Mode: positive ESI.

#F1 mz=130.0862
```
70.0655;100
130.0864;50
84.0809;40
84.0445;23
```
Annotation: Ion formula C6H12NO2+; adduct and structure open. Estimated probability 1.00. It comes off at 17 s.
Assigned peaks: 130.0864 C6H12NO2+ precursor; 84.0809 C5H10N+ (CH2O2 lost); 84.0445 C4H6NO+ (C2H6O lost); 70.0655 C4H8N+ (C2H4O2 lost)

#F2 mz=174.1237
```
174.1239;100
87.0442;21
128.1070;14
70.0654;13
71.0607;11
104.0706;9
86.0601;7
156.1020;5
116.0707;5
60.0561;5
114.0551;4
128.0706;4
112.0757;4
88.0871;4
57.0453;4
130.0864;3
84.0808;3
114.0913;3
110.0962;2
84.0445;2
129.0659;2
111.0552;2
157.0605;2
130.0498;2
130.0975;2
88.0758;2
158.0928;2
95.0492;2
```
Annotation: Likely formula C7H15N3O2 ([M+H]+, ion C7H16N3O2+). Class: Carboxylic acids and derivatives. Estimated probability 0.90. It comes off at 18 s.
Assigned peaks: 174.1239 C7H16N3O2+ precursor; 158.0928 C6H12N3O2+ (CH4 lost); 130.0975 C5H12N3O+ (C2H4O lost); 130.0864 C6H12NO2+ (CH4N2 lost); 129.0659 C5H9N2O2+ (C2H7N lost); 128.0706 C6H10NO2+ (CH6N2 lost); 116.0707 C5H10NO2+ (C2H6N2 lost); 114.0913 C6H12NO+ (CH4N2O lost); 114.0551 C5H8NO2+ (C2H8N2 lost); 112.0757 C6H10NO+ (CH6N2O lost); 111.0552 C5H7N2O+ (C2H9NO lost); 104.0706 C4H10NO2+ (C3H6N2 lost); 95.0492 C6H7O+ (CH9N3O lost); 88.0871 C3H10N3+ (C4H6O2 lost); 88.0758 C4H10NO+ (C3H6N2O lost); 87.0442 C4H7O2+ (C3H9N3 lost); 86.0601 C4H8NO+ (C3H8N2O lost); 84.0808 C5H10N+ (C2H6N2O2 lost); 84.0445 C4H6NO+ (C3H10N2O lost); 71.0607 C3H7N2+; 70.0654 C4H8N+; 57.0453 C2H5N2+
Chance of each structure for C7H15N3O2 [M+H]+: CN=C(NC)NCCCC(=O)O (in silico) 21%; none of these 79%

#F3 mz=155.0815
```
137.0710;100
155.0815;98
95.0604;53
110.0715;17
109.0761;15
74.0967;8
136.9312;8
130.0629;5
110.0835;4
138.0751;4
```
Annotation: Likely formula C7H10N2O2 ([M+H]+, ion C7H11N2O2+). Estimated probability 0.97. It comes off at 18 s.
Assigned peaks: 155.0815 C7H11N2O2+ precursor; 137.0710 C7H9N2O+ (H2O lost); 109.0761 C6H9N2+ (CH2O2 lost); 95.0604 C5H7N2+ (C2H4O2 lost)
Chance of each structure for C7H10N2O2 [M+H]+: 3-(1-methylimidazol-4-yl)propanoic acid, Cn1cnc(CCC(=O)O)c1 13%; none of these 87%

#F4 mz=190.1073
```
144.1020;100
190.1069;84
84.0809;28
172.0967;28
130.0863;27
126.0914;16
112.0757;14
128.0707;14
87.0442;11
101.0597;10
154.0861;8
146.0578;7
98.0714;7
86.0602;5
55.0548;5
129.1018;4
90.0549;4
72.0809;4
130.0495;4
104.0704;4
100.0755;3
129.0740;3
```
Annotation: Ion formula C8H16NO4+; adduct and structure open. Class: Carboxylic acids and derivatives. Estimated probability 1.00. It comes off at 19 s.
Assigned peaks: 190.1069 C8H16NO4+ precursor; 172.0967 C8H14NO3+ (H2O lost); 154.0861 C8H12NO2+ (2 H2O lost); 144.1020 C7H14NO2+ (CH2O2 lost); 130.0863 C6H12NO2+ (C2H4O2 lost); 130.0495 C5H8NO3+ (C3H8O lost); 128.0707 C6H10NO2+ (C2H6O2 lost); 126.0914 C7H12NO+ (CH2O2 + H2O lost); 112.0757 C6H10NO+ (C2H6O3 lost); 101.0597 C5H9O2+ (C3H7NO2 lost); 90.0549 C3H8NO2+; 87.0442 C4H7O2+; 86.0602 C4H8NO+; 84.0809 C5H10N+; 72.0809 C4H10N+; 55.0548 C4H7+

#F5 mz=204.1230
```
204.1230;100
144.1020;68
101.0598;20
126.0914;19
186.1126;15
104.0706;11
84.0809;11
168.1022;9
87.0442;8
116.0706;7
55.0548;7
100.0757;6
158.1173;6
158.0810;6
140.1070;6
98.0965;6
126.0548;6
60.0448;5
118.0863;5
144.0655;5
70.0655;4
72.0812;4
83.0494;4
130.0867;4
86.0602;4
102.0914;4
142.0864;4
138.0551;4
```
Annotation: Ion formula C9H18NO4+; adduct and structure open. Estimated probability 1.00. It comes off at 21 s.
Assigned peaks: 204.1230 C9H18NO4+ precursor; 186.1126 C9H16NO3+ (H2O lost); 168.1022 C9H14NO2+ (2 H2O lost); 158.1173 C8H16NO2+ (CH2O2 lost); 158.0810 C7H12NO3+ (C2H6O lost); 144.1020 C7H14NO2+ (C2H4O2 lost); 144.0655 C6H10NO3+ (C3H8O lost); 142.0864 C7H12NO2+ (C2H6O2 lost); 140.1070 C8H14NO+ (CH2O2 + H2O lost); 138.0551 C7H8NO2+ (C2H10O2 lost); 130.0867 C6H12NO2+ (C3H6O2 lost); 126.0914 C7H12NO+ (C2H6O3 lost); 126.0548 C6H8NO2+ (C3H10O2 lost); 118.0863 C5H12NO2+ (C4H6O2 lost); 116.0706 C5H10NO2+ (C4H8O2 lost); 104.0706 C4H10NO2+; 102.0914 C5H12NO+; 101.0598 C5H9O2+; 100.0757 C5H10NO+; 98.0965 C6H12N+; 87.0442 C4H7O2+; 86.0602 C4H8NO+; 84.0809 C5H10N+; 83.0494 C5H7O+; 72.0812 C4H10N+; 70.0655 C4H8N+; 60.0448 C2H6NO+; 55.0548 C4H7+

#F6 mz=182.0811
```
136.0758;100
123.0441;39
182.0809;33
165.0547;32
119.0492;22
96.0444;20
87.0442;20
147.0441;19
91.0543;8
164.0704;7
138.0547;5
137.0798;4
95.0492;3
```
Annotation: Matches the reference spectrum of Tyrosine. Formula C9H11NO3, ion [M+H]+, structure NC(Cc1ccc(O)cc1)C(=O)O. Class: Carboxylic acids and derivatives. It comes off at 22 s.
Assigned peaks: 182.0809 C9H12NO3+ precursor; 165.0547 C9H9O3+ (NH3 lost); 147.0441 C9H7O2+ (H2O + NH3 lost); 136.0758 C8H10NO+ (CH2O2 lost); 123.0441 C7H7O2+ (C2H5NO lost); 119.0492 C8H7O+ (CH5NO2 lost); 95.0492 C6H7O+ (C3H5NO2 lost); 91.0543 C7H7+ (C2H5NO3 lost)

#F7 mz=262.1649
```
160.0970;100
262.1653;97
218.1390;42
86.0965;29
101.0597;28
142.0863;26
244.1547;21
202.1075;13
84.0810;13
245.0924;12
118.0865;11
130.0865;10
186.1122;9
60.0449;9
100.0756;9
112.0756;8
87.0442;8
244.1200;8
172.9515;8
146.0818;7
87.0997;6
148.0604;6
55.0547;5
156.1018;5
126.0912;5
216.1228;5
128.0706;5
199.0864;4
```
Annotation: Ion formula C12H24NO5+; adduct and structure open. Estimated probability 0.99. It comes off at 23 s.
Assigned peaks: 262.1653 C12H24NO5+ precursor; 244.1547 C12H22NO4+ (H2O lost); 218.1390 C10H20NO4+ (C2H4O lost); 216.1228 C10H18NO4+ (C2H6O lost); 202.1075 C9H16NO4+ (C3H8O lost); 186.1122 C9H16NO3+ (C3H8O2 lost); 160.0970 C7H14NO3+; 156.1018 C8H14NO2+; 148.0604 C5H10NO4+; 146.0818 C6H12NO3+; 142.0863 C7H12NO2+; 130.0865 C6H12NO2+; 128.0706 C6H10NO2+; 126.0912 C7H12NO+; 118.0865 C5H12NO2+; 112.0756 C6H10NO+; 101.0597 C5H9O2+; 100.0756 C5H10NO+; 87.0442 C4H7O2+; 86.0965 C5H12N+; 84.0810 C5H10N+; 60.0449 C2H6NO+; 55.0547 C4H7+

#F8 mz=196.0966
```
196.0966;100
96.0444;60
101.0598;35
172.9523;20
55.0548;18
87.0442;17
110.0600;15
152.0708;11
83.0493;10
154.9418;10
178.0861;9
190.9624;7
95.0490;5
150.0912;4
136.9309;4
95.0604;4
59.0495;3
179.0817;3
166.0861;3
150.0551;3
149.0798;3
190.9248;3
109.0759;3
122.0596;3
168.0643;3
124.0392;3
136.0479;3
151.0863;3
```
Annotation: Ion formula C10H14NO3+; adduct and structure open. Estimated probability 0.94. It comes off at 23 s.
Assigned peaks: 196.0966 C10H14NO3+ precursor; 178.0861 C10H12NO2+ (H2O lost); 166.0861 C9H12NO2+ (CH2O lost); 152.0708 C8H10NO2+ (C2H4O lost); 150.0912 C9H12NO+ (CH2O2 lost); 150.0551 C8H8NO2+ (C2H6O lost); 124.0392 C6H6NO2+ (C4H8O lost); 122.0596 C7H8NO+ (C3H6O2 lost); 110.0600 C6H8NO+ (C4H6O2 lost); 101.0598 C5H9O2+ (C5H5NO lost); 96.0444 C5H6NO+; 95.0490 C6H7O+; 87.0442 C4H7O2+; 83.0493 C5H7O+; 59.0495 C3H7O+; 55.0548 C4H7+

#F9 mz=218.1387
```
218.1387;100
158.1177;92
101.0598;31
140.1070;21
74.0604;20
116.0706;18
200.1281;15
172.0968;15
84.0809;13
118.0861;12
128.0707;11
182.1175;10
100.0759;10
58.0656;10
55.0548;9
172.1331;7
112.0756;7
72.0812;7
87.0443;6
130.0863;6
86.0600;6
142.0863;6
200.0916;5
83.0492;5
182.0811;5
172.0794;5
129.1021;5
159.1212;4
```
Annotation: Ion formula C10H20NO4+; adduct and structure open. Estimated probability 1.00. It comes off at 24 s.
Assigned peaks: 218.1387 C10H20NO4+ precursor; 200.1281 C10H18NO3+ (H2O lost); 182.1175 C10H16NO2+ (2 H2O lost); 172.1331 C9H18NO2+ (CH2O2 lost); 172.0968 C8H14NO3+ (C2H6O lost); 158.1177 C8H16NO2+ (C2H4O2 lost); 142.0863 C7H12NO2+ (C3H8O2 lost); 140.1070 C8H14NO+ (C2H6O3 lost); 130.0863 C6H12NO2+ (C4H8O2 lost); 128.0707 C6H10NO2+ (C4H10O2 lost); 118.0861 C5H12NO2+; 116.0706 C5H10NO2+; 112.0756 C6H10NO+; 101.0598 C5H9O2+; 100.0759 C5H10NO+; 87.0443 C4H7O2+; 86.0600 C4H8NO+; 84.0809 C5H10N+; 83.0492 C5H7O+; 74.0604 C3H8NO+; 72.0812 C4H10N+; 58.0656 C3H8N+; 55.0548 C4H7+

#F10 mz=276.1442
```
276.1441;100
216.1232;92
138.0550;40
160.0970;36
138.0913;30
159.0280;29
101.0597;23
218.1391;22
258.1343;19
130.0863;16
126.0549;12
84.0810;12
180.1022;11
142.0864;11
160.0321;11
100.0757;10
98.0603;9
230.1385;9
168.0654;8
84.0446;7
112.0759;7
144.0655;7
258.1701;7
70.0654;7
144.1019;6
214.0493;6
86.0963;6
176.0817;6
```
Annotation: Ion formula C12H22NO6+; adduct and structure open. Estimated probability 0.98. It comes off at 24 s.
Assigned peaks: 276.1441 C12H22NO6+ precursor; 258.1343 C12H20NO5+ (H2O lost); 230.1385 C11H20NO4+ (CH2O2 lost); 218.1391 C10H20NO4+ (C2H2O2 lost); 216.1232 C10H18NO4+ (C2H4O2 lost); 180.1022 C10H14NO2+ (C2H8O4 lost); 160.0970 C7H14NO3+; 159.0280 C6H7O5+; 144.1019 C7H14NO2+; 144.0655 C6H10NO3+; 142.0864 C7H12NO2+; 138.0913 C8H12NO+; 138.0550 C7H8NO2+; 130.0863 C6H12NO2+; 126.0549 C6H8NO2+; 112.0759 C6H10NO+; 101.0597 C5H9O2+; 100.0757 C5H10NO+; 98.0603 C5H8NO+; 86.0963 C5H12N+; 84.0810 C5H10N+; 84.0446 C4H6NO+; 70.0654 C4H8N+

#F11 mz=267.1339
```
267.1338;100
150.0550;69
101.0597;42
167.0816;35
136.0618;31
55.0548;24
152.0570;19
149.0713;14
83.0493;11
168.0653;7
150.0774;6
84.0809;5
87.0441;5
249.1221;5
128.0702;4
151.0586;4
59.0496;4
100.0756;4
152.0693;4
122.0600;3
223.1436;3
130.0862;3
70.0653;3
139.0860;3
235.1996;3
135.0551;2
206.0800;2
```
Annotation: Ion formula C13H19N2O4+; adduct and structure open. Another ion of the same compound would help confirm this. Estimated probability 0.97. It comes off at 25 s.
Assigned peaks: 267.1338 C13H19N2O4+ precursor; 223.1436 C12H19N2O2+ (CO2 lost); 168.0653 C8H10NO3+ (C5H9NO lost); 167.0816 C8H11N2O2+; 150.0550 C8H8NO2+; 149.0713 C8H9N2O+; 130.0862 C6H12NO2+; 128.0702 C6H10NO2+; 122.0600 C7H8NO+; 101.0597 C5H9O2+; 100.0756 C5H10NO+; 87.0441 C4H7O2+; 84.0809 C5H10N+; 83.0493 C5H7O+; 70.0653 C4H8N+; 59.0496 C3H7O+; 55.0548 C4H7+

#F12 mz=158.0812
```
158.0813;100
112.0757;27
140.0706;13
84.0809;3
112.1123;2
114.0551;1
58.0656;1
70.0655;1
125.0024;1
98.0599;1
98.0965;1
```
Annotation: Likely formula C7H11NO3 ([M+H]+, ion C7H12NO3+). Estimated probability 0.81. It comes off at 27 s.
Assigned peaks: 158.0813 C7H12NO3+ precursor; 140.0706 C7H10NO2+ (H2O lost); 114.0551 C5H8NO2+ (C2H4O lost); 112.0757 C6H10NO+ (CH2O2 lost); 84.0809 C5H10N+ (C2H2O3 lost); 70.0655 C4H8N+ (C3H4O3 lost); 58.0656 C3H8N+

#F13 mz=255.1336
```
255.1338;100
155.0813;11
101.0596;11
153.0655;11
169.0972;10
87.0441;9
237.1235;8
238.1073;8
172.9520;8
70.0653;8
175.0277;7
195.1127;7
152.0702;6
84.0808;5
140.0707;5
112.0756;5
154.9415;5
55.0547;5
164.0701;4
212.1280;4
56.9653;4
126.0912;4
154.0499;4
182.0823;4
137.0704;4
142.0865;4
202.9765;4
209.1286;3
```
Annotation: Ion formula probably C12H19N2O4+. Estimated probability 0.63. It comes off at 27 s.
Assigned peaks: 255.1338 C12H19N2O4+ precursor; 238.1073 C12H16NO4+ (NH3 lost); 237.1235 C12H17N2O3+ (H2O lost); 212.1280 C11H18NO3+ (HNCO lost); 209.1286 C11H17N2O2+ (CH2O2 lost); 195.1127 C10H15N2O2+ (C2H4O2 lost); 169.0972 C8H13N2O2+ (C4H6O2 lost); 164.0701 C9H10NO2+ (C3H9NO2 lost); 155.0813 C7H11N2O2+; 154.0499 C7H8NO3+; 153.0655 C7H9N2O2+; 152.0702 C8H10NO2+; 142.0865 C7H12NO2+; 140.0707 C7H10NO2+; 137.0704 C7H9N2O+; 126.0912 C7H12NO+; 112.0756 C6H10NO+; 101.0596 C5H9O2+; 87.0441 C4H7O2+; 84.0808 C5H10N+; 70.0653 C4H8N+; 55.0547 C4H7+

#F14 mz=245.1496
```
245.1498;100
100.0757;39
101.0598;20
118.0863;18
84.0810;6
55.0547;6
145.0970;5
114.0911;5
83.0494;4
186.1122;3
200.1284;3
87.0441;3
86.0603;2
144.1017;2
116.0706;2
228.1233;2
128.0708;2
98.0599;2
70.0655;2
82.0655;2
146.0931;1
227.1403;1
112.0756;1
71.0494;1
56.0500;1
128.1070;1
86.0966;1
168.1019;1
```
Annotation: Ion formula C11H21N2O4+; adduct and structure open. Class: Carboxylic acids and derivatives. Estimated probability 1.00. It comes off at 28 s.
Assigned peaks: 245.1498 C11H21N2O4+ precursor; 228.1233 C11H18NO4+ (NH3 lost); 200.1284 C10H18NO3+ (CH3NO lost); 186.1122 C9H16NO3+ (C2H5NO lost); 145.0970 C6H13N2O2+; 144.1017 C7H14NO2+; 128.0708 C6H10NO2+; 118.0863 C5H12NO2+; 116.0706 C5H10NO2+; 114.0911 C6H12NO+; 101.0598 C5H9O2+; 100.0757 C5H10NO+; 98.0599 C5H8NO+; 87.0441 C4H7O2+; 86.0603 C4H8NO+; 84.0810 C5H10N+; 83.0494 C5H7O+; 82.0655 C5H8N+; 70.0655 C4H8N+; 55.0547 C4H7+

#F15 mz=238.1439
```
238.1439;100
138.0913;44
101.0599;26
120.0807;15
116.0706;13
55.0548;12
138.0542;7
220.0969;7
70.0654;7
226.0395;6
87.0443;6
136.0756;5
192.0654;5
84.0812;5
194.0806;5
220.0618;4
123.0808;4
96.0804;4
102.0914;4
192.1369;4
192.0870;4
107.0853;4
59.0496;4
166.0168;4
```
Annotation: Ion formula C13H20NO3+; adduct and structure open. Estimated probability 0.98. It comes off at 30 s.
Assigned peaks: 238.1439 C13H20NO3+ precursor; 194.0806 C10H12NO3+ (C3H8 lost); 138.0913 C8H12NO+; 138.0542 C7H8NO2+; 136.0756 C8H10NO+; 123.0808 C8H11O+; 120.0807 C8H10N+; 116.0706 C5H10NO2+; 107.0853 C8H11+; 102.0914 C5H12NO+; 101.0599 C5H9O2+; 96.0804 C6H10N+; 87.0443 C4H7O2+; 84.0812 C5H10N+; 70.0654 C4H8N+; 59.0496 C3H7O+; 55.0548 C4H7+
Chance of each structure for C13H19NO3 [M+H]+: 7-Angelylretronecine, CC=C(C)C(=O)OC1CCN2CC=C(CO)C12 7%; CC=C(C)C(=O)OCC1=CCC2CCC(O)N12 4%; none of these 89%

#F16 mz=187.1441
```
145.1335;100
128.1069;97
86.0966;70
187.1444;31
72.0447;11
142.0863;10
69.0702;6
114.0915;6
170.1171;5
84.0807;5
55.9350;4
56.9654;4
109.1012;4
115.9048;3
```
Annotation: [M+H]+ of C9H18N2O2: N-(5-acetamidopentyl)acetamide, CC(=O)NCCCCCNC(C)=O. Class: Carboxylic acids and derivatives. Estimated probability 0.98. It comes off at 39 s.
Assigned peaks: 187.1444 C9H19N2O2+ precursor; 170.1171 C9H16NO2+ (NH3 lost); 145.1335 C7H17N2O+ (C2H2O lost); 142.0863 C7H12NO2+ (C2H7N lost); 128.1069 C7H14NO+ (piece *CCCCCNC(C)=O); 114.0915 C6H12NO+ (piece *CCCCNC(C)=O); 86.0966 C5H12N+; 84.0807 C5H10N+; 72.0447 C3H6NO+; 69.0702 C5H9+
Chance of each structure for C9H18N2O2 [M+H]+: N-(5-acetamidopentyl)acetamide, CC(=O)NCCCCCNC(C)=O 98%; none of these 2%

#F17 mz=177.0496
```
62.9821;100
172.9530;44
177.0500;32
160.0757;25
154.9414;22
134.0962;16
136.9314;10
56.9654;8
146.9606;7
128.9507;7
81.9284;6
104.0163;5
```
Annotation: Unassigned. It comes off at 42 s.

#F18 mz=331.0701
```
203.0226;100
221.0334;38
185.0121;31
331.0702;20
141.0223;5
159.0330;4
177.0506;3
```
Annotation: Not annotated. It comes off at 42 s.

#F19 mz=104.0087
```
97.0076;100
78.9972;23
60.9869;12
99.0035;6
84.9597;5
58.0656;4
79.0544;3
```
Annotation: Unknown. It comes off at 48 s.

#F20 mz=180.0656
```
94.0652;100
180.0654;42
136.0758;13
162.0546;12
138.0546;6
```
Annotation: [M+H]+ of C9H9NO3: 4-Acetamidobenzoic acid, CC(=O)Nc1ccc(C(=O)O)cc1. Class: Benzene and substituted derivatives. Estimated probability 0.91. It comes off at 117 s.
Assigned peaks: 180.0654 C9H10NO3+ precursor; 162.0546 C9H8NO2+ (H2O lost); 138.0546 C7H8NO2+ (C2H2O lost); 136.0758 C8H10NO+ (CO2 lost); 94.0652 C6H8N+ (C3H2O3 lost)
Chance of each structure for C9H9NO3 [M+H]+: 4-Acetamidobenzoic acid, CC(=O)Nc1ccc(C(=O)O)cc1 91%; none of these 9%

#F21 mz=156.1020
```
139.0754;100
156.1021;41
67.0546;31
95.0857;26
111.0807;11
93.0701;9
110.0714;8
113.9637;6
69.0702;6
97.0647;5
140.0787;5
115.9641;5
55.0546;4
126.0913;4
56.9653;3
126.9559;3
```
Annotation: Ion formula C8H14NO2+; adduct and structure open. Estimated probability 0.99. It comes off at 121 s.
Assigned peaks: 156.1021 C8H14NO2+ precursor; 139.0754 C8H11O2+ (NH3 lost); 111.0807 C7H11O+ (CH3NO lost); 97.0647 C6H9O+ (C2H5NO lost); 95.0857 C7H11+ (CH3NO2 lost); 93.0701 C7H9+ (CH5NO2 lost); 69.0702 C5H9+ (C3H5NO2 lost); 67.0546 C5H7+ (C3H7NO2 lost); 55.0546 C4H7+

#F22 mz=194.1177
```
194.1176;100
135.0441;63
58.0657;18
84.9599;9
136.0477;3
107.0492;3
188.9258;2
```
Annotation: Ion formula C11H16NO2+; adduct and structure open. Estimated probability 1.00. It comes off at 124 s.
Assigned peaks: 194.1176 C11H16NO2+ precursor; 135.0441 C8H7O2+ (C3H9N lost); 107.0492 C7H7O+ (C4H9NO lost); 58.0657 C3H8N+
Chance of each structure for C11H16NO2 [M]+: (4-carboxyphenyl)methyl-trimethylazanium, C[N+](C)(C)Cc1ccc(C(=O)O)cc1 32%; (3-carboxyphenyl)methyl-trimethylazanium, C[N+](C)(C)Cc1cccc(C(=O)O)c1 5%; none of these 63%

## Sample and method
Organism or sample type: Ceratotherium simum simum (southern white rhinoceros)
MS platform: Q Exactive
Study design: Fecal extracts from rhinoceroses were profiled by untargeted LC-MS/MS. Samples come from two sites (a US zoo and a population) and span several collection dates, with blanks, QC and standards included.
Health: healthy
Setting: zoo
Material: feces
Extract: methanol-water (1:1)
Method: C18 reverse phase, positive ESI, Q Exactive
Latitude and longitude as deposited: 32.88 N, 117.23 W
Sex: female
Study: SD Zoo - Rhino fecal samples 2019
